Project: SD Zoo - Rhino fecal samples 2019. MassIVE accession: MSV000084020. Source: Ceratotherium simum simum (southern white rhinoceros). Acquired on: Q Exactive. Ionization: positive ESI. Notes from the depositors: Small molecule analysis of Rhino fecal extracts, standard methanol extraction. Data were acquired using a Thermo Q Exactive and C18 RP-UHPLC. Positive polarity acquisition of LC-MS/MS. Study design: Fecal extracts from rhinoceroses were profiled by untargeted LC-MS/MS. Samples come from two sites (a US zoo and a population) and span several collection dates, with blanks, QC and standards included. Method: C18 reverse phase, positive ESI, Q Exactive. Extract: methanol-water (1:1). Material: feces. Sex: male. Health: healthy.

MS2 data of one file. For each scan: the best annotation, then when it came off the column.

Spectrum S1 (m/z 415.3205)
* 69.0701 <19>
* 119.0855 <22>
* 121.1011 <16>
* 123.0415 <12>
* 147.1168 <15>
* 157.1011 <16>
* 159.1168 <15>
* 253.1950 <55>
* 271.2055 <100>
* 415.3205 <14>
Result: [M+H]+ of C27H42O3. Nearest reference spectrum diosgenin, CC1CCC2(OC1)OC1CC3C4CC=C5CC(O)CCC5(C)C4CCC3(C)C1C2C; the fit is partial, so an isomer is as likely. Belongs to Lipids and lipid-like molecules > Prenol lipids. Retention 8.2 min.
Annotated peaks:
m/z 415.3205 C27H43O3+ (precursor)
m/z 271.2055 C19H27O+
m/z 253.1950 C19H25+
m/z 159.1168 C12H15+
m/z 157.1011 C12H13+
m/z 147.1168 C11H15+
m/z 121.1011 C9H13+
m/z 69.0701 C5H9+

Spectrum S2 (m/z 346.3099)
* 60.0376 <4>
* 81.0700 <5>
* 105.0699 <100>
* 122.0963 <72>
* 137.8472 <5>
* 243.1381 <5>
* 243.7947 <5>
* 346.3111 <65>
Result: Likely formula C23H39NO ([M+H]+, ion C23H40NO+). Likely class: Fatty Acyls. Retention 8.3 min.
Possible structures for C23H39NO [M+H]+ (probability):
5% N-(2-phenylethyl)pentadecanamide, CCCCCCCCCCCCCCC(=O)NCCc1ccccc1
95% not listed
Annotated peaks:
m/z 346.3111 C23H40NO+ (precursor)
m/z 122.0963 C8H12N+
m/z 105.0699 C8H9+
m/z 81.0700 C6H9+

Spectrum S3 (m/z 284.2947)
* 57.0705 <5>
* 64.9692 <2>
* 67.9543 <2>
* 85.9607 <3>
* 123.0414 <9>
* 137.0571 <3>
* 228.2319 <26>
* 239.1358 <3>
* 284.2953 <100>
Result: Likely formula C18H37NO ([M+H]+, ion C18H38NO+). Retention 7.9 min.
Annotated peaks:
m/z 284.2953 C18H38NO+ (precursor)
m/z 228.2319 C14H30NO+ (C4H8 lost)
m/z 57.0705 C4H9+

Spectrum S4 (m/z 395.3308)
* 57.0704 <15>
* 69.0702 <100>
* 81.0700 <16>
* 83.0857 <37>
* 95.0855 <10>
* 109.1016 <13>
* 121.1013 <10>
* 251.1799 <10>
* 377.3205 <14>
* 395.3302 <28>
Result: Composition C28H43O+; not identified further. Likely class: Steroids and steroid derivatives. Retention 7.5 min.
Annotated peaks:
m/z 395.3302 C28H43O+ (precursor)
m/z 377.3205 C28H41+ (H2O lost)
m/z 251.1799 C19H23+
m/z 121.1013 C9H13+
m/z 109.1016 C8H13+
m/z 95.0855 C7H11+
m/z 83.0857 C6H11+
m/z 81.0700 C6H9+
m/z 69.0702 C5H9+
m/z 57.0704 C4H9+

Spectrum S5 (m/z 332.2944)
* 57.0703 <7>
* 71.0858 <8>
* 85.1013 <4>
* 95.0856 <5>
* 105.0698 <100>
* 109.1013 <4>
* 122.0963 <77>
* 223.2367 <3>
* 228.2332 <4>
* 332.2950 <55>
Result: Likely formula C22H37NO ([M+H]+, ion C22H38NO+). Likely class: Fatty Acyls. Retention 8.0 min.
Possible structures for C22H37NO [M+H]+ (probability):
30% phenylethylamide 331, CCCCCCCCCCCCCC(=O)NCCc1ccccc1
70% not listed
Annotated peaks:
m/z 332.2950 C22H38NO+ (precursor)
m/z 122.0963 C8H12N+
m/z 105.0698 C8H9+
m/z 95.0856 C7H11+
m/z 85.1013 C6H13+
m/z 71.0858 C5H11+
m/z 57.0703 C4H9+

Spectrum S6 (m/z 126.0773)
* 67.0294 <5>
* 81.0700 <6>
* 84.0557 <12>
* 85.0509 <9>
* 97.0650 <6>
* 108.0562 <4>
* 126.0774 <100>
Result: Composition C4H8N5+; not identified further. Likely class: Triazines. Retention 11.2 min.
Annotated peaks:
m/z 126.0774 C4H8N5+ (precursor)
m/z 84.0557 C3H6N3+ (CH2N2 lost)
m/z 67.0294 C3H3N2+ (CH5N3 lost)

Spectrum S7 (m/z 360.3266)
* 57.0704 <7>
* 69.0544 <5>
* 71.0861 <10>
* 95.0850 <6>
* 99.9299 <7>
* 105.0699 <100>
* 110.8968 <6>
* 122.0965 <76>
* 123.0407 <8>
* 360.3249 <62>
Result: Likely formula C24H41NO ([M+H]+, ion C24H42NO+). Likely class: Fatty Acyls. Retention 8.6 min.
Possible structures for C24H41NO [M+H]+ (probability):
30% C16 0 N-Acyl 2-phenylethylamine, CCCCCCCCCCCCCCCC(=O)NCCc1ccccc1
70% not listed
Annotated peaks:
m/z 360.3249 C24H42NO+ (precursor)
m/z 122.0965 C8H12N+
m/z 105.0699 C8H9+
m/z 95.0850 C7H11+
m/z 71.0861 C5H11+
m/z 57.0704 C4H9+

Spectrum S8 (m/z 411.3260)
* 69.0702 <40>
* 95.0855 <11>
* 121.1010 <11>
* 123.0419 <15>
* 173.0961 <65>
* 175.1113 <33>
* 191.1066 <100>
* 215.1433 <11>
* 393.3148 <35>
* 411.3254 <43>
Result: Composition C28H43O2+; not identified further. Likely class: Steroids and steroid derivatives. Retention 8.2 min.
Annotated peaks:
m/z 411.3254 C28H43O2+ (precursor)
m/z 393.3148 C28H41O+ (H2O lost)
m/z 215.1433 C15H19O+
m/z 191.1066 C12H15O2+
m/z 175.1113 C12H15O+
m/z 173.0961 C12H13O+
m/z 121.1010 C9H13+
m/z 95.0855 C7H11+
m/z 69.0702 C5H9+
